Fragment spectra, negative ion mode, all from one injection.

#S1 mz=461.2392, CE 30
- 97.0660 | 18.47 C6H9O-
- 80.9168 | 52.20
- 59.0139 | 100.00 C2H3O2-
- 57.0345 | 16.65 C3H5O-
-> The ion is C22H37O10-. (p = 0.99). Elutes at 174 s.

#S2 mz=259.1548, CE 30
- 259.1521 | 35.88 C13H23O5- (precursor)
- 235.0220 | 20.09
- 143.0708 | 37.58 C7H11O3- loss of C6H12O2
- 99.0450 | 26.07 C5H7O2- loss of C8H16O3
- 97.0663 | 23.16 C6H9O- loss of C7H14O4
- 87.0084 | 100.00 C3H3O3- loss of C10H20O2
- 70.0006 | 20.99
- 59.0139 | 67.34 C2H3O2-
-> The ion is C13H23O5-. (p = 1.00). Elutes at 174 s.

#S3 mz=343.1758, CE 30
- 140.8355 | 21.03
- 117.8927 | 19.54
- 87.0086 | 29.37 C3H3O3-
- 59.0138 | 100.00 C2H3O2-
-> The ion is C17H27O7-. (p = 0.96). Elutes at 176 s.

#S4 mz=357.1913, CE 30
- 258.3099 | 37.65
- 92.8980 | 29.47
- 87.0087 | 62.01 C3H3O3-
- 84.9868 | 36.72
- 59.0139 | 100.00 C2H3O2-
-> The ion is C18H29O7-. (p = 0.90). Elutes at 172 s.

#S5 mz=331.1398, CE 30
- 303.1422 | 6.59
- 271.1200 | 13.16
- 183.2329 | 6.93
- 87.0088 | 11.27 C3H3O3-
- 85.8990 | 6.56
- 59.0138 | 100.00 C2H3O2-
-> The ion is C15H23O8-. (p = 0.99). Elutes at 172 s.

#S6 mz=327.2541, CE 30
- 327.2556 | 100.00 C19H35O4- (precursor)
- 310.9536 | 18.63
- 309.2436 | 30.64 C19H33O3- loss of H2O
- 87.0093 | 24.84 C3H3O3-
- 78.0983 | 18.26
- 59.0140 | 43.97 C2H3O2-
-> The ion is C19H35O4-. (p = 0.99). Elutes at 174 s.

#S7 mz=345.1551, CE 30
- 345.1523 | 21.78 C16H25O8- (precursor)
- 338.1405 | 14.05
- 87.0087 | 34.77 C3H3O3-
- 59.0137 | 100.00 C2H3O2-
-> The ion is C16H25O8-. (p = 0.90). Elutes at 175 s.

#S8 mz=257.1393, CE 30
- 257.1400 | 100.00 C13H21O5- (precursor)
- 153.0919 | 49.34 C9H13O2- loss of C4H8O3
- 137.0606 | 20.26 C8H9O2- loss of C5H12O3
- 87.0086 | 29.83 C3H3O3- loss of C10H18O2
- 59.0139 | 40.16 C2H3O2- loss of C11H18O3
-> The ion is C13H21O5-. (p = 0.97). Elutes at 177 s.

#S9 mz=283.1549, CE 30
- 283.1559 | 100.00 C15H23O5- (precursor)
- 98.8570 | 71.07
- 83.0500 | 68.84 C5H7O-
- 59.0136 | 75.05 C2H3O2-
-> The ion is C15H23O5-. (p = 0.90). Elutes at 176 s.

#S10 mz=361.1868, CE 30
- 302.1681 | 2.36
- 301.1661 | 100.00 C15H25O6- loss of C2H4O2
- 59.0138 | 53.91 C2H3O2-
-> The ion is C17H29O8-. (p = 0.94). Elutes at 175 s.

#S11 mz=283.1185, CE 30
- 201.0271 | 73.51
- 113.0614 | 74.86 C6H9O2- loss of C8H10O4
- 99.0447 | 79.80 C5H7O2- loss of C9H12O4
- 83.0506 | 100.00 C5H7O-
-> The ion is C14H19O6-. (p = 0.97). Elutes at 174 s.

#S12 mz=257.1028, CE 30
- 257.1051 | 74.26 C12H17O6- (precursor)
- 155.1282 | 51.81
- 153.8915 | 45.49
- 153.0915 | 100.00 C9H13O2- loss of C3H4O4
- 137.1351 | 42.83
- 87.0089 | 86.46 C3H3O3- loss of C9H14O3
- 79.0901 | 41.24
- 59.0138 | 60.72 C2H3O2- loss of C10H14O4
- 57.0345 | 55.51 C3H5O-
-> The ion is C12H17O6-. (p = 0.99). Elutes at 174 s.

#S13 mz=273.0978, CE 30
- 273.0978 | 71.53 C12H17O7- (precursor)
- 213.0765 | 100.00 C10H13O5- loss of C2H4O2
- 196.9111 | 19.51
- 176.1145 | 19.42
- 143.0717 | 23.10 C7H11O3- loss of C5H6O4
- 122.0939 | 18.74
- 121.8425 | 19.73
- 87.0448 | 19.18 C4H7O2- loss of C8H10O5
- 87.0090 | 53.52 C3H3O3- loss of C9H14O4
- 59.0138 | 74.22 C2H3O2-
-> The ion is C12H17O7-. (p = 0.96). Elutes at 177 s.

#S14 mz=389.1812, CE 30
- 192.9120 | 6.68
- 185.0815 | 6.62 C9H13O4-
- 163.0124 | 7.53
- 87.0090 | 20.45 C3H3O3-
- 59.0138 | 100.00 C2H3O2-
-> The ion is C18H29O9-. (p = 0.95). Elutes at 177 s.

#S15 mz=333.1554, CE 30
- 333.1536 | 43.58 C15H25O8- (precursor)
- 218.2089 | 21.68
- 117.8494 | 24.21
- 87.0091 | 53.52 C3H3O3-
- 59.0139 | 100.00 C2H3O2-
-> The ion is C15H25O8-. (p = 0.91). Elutes at 172 s.

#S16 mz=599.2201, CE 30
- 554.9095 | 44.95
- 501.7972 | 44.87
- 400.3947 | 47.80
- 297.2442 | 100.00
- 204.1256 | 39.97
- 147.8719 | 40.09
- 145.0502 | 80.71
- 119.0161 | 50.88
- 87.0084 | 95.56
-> Unassigned. Elutes at 176 s.

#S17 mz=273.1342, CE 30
- 273.1353 | 98.93 C13H21O6- (precursor)
- 213.0765 | 100.00 C10H13O5- loss of C3H8O
- 169.0872 | 21.78 C9H13O3- loss of C4H8O3
- 157.8763 | 18.24
- 141.9777 | 16.35
- 131.8819 | 17.94
- 113.0612 | 16.65 C6H9O2- loss of C7H12O4
- 87.0089 | 36.57 C3H3O3- loss of C10H18O3
- 59.0139 | 90.77 C2H3O2-
- 50.0396 | 16.37
-> The ion is C13H21O6-. (p = 1.00). Elutes at 172 s.

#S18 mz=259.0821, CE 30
- 143.0714 | 22.83 C7H11O3- loss of C4H4O4
- 111.0812 | 17.88 C7H11O- loss of C4H4O6
- 99.0457 | 14.81 C5H7O2- loss of C6H8O5
- 97.0666 | 15.42 C6H9O- loss of C5H6O6
- 87.0087 | 100.00 C3H3O3- loss of C8H12O4
- 72.9631 | 14.62
- 59.0138 | 69.09 C2H3O2-
- 57.0344 | 16.37 C3H5O-
-> The ion is C11H15O7-. (p = 0.99). Elutes at 176 s.

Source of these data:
Organism or sample type: Caenorhabditis elegans
Instrument: Thermo Orbitrap ID-X Tribrid
Method: negative mode lipidomics, C18
Genotype: osm-8(dr170) mutant
Medium: NGM plates with OP50, 51 mM NaCl
Material: whole worms (day 1 adults)
Time: day 1 adult
This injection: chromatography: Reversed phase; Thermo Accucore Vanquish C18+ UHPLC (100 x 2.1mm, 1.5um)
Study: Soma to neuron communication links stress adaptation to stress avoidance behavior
